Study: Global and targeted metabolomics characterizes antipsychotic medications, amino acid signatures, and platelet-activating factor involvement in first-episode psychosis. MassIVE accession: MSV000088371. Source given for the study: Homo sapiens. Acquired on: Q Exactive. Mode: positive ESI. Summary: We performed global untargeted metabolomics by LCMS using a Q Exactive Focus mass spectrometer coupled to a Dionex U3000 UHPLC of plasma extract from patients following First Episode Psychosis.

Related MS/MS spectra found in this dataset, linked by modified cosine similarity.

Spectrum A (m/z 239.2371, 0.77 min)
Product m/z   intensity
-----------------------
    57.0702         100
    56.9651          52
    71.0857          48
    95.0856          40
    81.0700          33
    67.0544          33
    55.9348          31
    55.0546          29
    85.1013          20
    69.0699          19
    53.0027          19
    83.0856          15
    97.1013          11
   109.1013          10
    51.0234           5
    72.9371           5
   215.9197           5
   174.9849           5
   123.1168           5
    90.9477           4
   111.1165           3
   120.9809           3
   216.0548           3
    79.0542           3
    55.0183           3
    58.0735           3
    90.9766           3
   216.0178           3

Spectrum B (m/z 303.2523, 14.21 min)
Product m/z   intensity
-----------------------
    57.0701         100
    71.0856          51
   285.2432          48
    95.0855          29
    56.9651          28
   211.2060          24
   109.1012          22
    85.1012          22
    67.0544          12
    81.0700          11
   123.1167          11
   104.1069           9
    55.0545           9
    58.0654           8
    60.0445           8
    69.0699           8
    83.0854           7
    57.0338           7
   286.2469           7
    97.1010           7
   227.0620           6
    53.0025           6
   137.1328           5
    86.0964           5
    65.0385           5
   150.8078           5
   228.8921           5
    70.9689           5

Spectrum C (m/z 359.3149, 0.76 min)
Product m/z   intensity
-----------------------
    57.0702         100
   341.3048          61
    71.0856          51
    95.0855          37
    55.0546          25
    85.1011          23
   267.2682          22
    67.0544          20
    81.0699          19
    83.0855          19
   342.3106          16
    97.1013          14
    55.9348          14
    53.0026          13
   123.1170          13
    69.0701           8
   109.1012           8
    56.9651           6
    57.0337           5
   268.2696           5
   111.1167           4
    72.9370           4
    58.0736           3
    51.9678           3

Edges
C = B +C4H8 (56.0626)
C = A +C5H12O3 (120.0779)

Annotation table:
B: Lipid MG 14:0 (C17H34O4, [M+H]+), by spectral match.
C: MG 18:0, C21H42O4, [M+H]+ (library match).
A: Composition C16H31O+; not identified further. Class: Fatty Acyls.
